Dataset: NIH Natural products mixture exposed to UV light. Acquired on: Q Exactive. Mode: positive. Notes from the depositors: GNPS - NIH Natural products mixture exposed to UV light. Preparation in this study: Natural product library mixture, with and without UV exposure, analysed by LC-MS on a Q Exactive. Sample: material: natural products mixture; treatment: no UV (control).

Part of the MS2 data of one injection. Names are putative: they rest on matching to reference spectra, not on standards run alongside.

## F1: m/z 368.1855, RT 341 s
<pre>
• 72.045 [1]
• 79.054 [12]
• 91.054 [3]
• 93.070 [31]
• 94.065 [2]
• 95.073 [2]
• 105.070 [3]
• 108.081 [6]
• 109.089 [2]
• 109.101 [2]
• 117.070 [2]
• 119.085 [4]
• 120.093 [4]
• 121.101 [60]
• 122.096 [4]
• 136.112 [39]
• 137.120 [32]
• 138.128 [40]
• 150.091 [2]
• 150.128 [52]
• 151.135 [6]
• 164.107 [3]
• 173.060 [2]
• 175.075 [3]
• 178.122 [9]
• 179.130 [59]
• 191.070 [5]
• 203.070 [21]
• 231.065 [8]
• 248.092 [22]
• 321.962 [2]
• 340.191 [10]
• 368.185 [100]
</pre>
The ion is C22H26NO4+. Likely class: Coumarins and derivatives. (p = 0.99).
Fragment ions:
  m/z 368.185 precursor
  m/z 340.191 C21H26NO3+ (CO lost)
  m/z 248.092 C13H14NO4+
  m/z 231.065 C13H11O4+
  m/z 203.070 C12H11O3+
  m/z 191.070 C11H11O3+
  m/z 179.130 C11H17NO+•
  m/z 178.122 C11H16NO+
  m/z 175.075 C11H11O2+
  m/z 164.107 C10H14NO+
  m/z 150.128 C10H16N+
  m/z 138.128 C9H16N+
  m/z 136.112 C9H14N+
  m/z 122.096 C8H12N+
  m/z 121.101 C9H13+
  m/z 119.085 C9H11+
  m/z 108.081 C7H10N+
  m/z 105.070 C8H9+
  m/z 93.070 C7H9+
  m/z 91.054 C7H7+
  m/z 79.054 C6H7+

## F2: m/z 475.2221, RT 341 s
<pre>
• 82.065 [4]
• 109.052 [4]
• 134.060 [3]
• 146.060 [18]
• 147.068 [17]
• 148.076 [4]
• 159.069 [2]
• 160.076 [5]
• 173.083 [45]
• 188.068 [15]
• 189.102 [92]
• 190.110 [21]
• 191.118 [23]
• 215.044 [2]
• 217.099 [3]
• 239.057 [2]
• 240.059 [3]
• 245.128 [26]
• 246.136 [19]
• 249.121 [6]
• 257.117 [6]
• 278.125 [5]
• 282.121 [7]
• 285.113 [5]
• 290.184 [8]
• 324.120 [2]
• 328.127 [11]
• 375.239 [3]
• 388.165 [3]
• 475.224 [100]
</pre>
[M+H]+ of C28H30N2O5; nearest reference Cc1c(OC(C)C(=O)N2CC3CC(C2)c2cccc(=O)n2C3)ccc2c3c(c(=O)oc12)CCCC3, or a close isomer. Class: Alkaloids and derivatives / Lupin alkaloids.
Fragment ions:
  m/z 475.224 precursor
  m/z 257.117 C16H17O3+
  m/z 246.136 C14H18N2O2+•
  m/z 245.128 C14H17N2O2+
  m/z 191.118 C11H15N2O+
  m/z 190.110 C11H14N2O+•
  m/z 189.102 C11H13N2O+
  m/z 173.083 C11H11NO+•
  m/z 160.076 C10H10NO+
  m/z 148.076 C9H10NO+
  m/z 147.068 C9H9NO+•
  m/z 146.060 C9H8NO+
  m/z 134.060 C8H8NO+

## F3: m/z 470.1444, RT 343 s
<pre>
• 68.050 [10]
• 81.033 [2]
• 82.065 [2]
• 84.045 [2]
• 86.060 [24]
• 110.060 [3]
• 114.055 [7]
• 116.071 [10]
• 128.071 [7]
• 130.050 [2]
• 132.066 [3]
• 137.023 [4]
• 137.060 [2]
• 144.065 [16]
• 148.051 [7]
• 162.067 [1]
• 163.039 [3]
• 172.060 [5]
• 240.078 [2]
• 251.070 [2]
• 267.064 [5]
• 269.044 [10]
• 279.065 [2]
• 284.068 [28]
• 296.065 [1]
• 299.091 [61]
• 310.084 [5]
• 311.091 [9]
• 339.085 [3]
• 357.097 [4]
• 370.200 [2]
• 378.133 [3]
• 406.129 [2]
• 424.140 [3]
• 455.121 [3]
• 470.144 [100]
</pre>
[M+H]+ of C24H23NO9; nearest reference COc1ccc(OC)c(C=C2Oc3cc(OCC(=O)N4CC(O)CC4C(=O)O)ccc3C2=O)c1, or a close isomer. Belongs to Aurone flavonoids.
Fragment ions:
  m/z 470.144 precursor
  m/z 357.097 C19H17O7+
  m/z 311.091 C18H15O5+
  m/z 299.091 C17H15O5+
  m/z 284.068 C16H12O5+•
  m/z 279.065 C17H11O4+
  m/z 269.044 C15H9O5+
  m/z 251.070 C16H11O3+
  m/z 172.060 C7H10NO4+
  m/z 163.039 C9H7O3+
  m/z 148.051 C9H8O2+•
  m/z 144.065 C6H10NO3+
  m/z 137.060 C8H9O2+
  m/z 137.023 C7H5O3+
  m/z 128.071 C6H10NO2+
  m/z 116.071 C5H10NO2+
  m/z 114.055 C5H8NO2+
  m/z 110.060 C6H8NO+

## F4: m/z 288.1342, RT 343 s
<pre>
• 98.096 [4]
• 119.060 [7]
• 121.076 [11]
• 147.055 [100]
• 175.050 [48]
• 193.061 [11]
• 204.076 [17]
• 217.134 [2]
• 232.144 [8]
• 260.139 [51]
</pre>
Precursor ion composition C15H18N3O3+; no structure assigned.
Fragment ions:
  m/z 260.139 C14H18N3O2+ (CO lost)
  m/z 232.144 C13H18N3O+ (C2O2 lost)
  m/z 204.076 C10H10N3O2+ (C5H8O lost)
  m/z 193.061 C9H9N2O3+ (C6H9N lost)
  m/z 175.050 C9H7N2O2+
  m/z 147.055 C8H7N2O+
  m/z 121.076 C7H9N2+
  m/z 119.060 C7H7N2+

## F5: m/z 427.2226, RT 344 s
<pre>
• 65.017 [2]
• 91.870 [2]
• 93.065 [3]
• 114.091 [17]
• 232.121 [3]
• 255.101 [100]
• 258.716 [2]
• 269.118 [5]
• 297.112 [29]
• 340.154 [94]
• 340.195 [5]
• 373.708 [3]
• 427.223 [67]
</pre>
C24H30N2O5, seen as [M+H]+; assigned to Cc1oc2c(C)c3oc(=O)c(CCC(=O)NCCN4CCOCC4)c(C)c3cc2c1C. Likely class: Coumarins and derivatives. (p = 1.00).
Structure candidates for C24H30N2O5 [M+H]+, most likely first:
  Cc1oc2c(C)c3oc(=O)c(CCC(=O)NCCN4CCOCC4)c(C)c3cc2c1C, p=1.00
  not listed, p=0.00
Fragment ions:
  m/z 427.223 precursor
  m/z 340.154 C20H22NO4+ from *CCNC(=O)CCc1c(C)c2cc3c(C)c(C)oc3c(C)c2oc1=O
  m/z 297.112 C18H17O4+ from *C(=O)CCc1c(C)c2cc3c(C)c(C)oc3c(C)c2oc1=O
  m/z 255.101 C16H15O3+ from *Cc1c(C)c2cc3c(C)c(C)oc3c(C)c2oc1=O
  m/z 114.091 C6H12NO+ from *CCN1CCOCC1
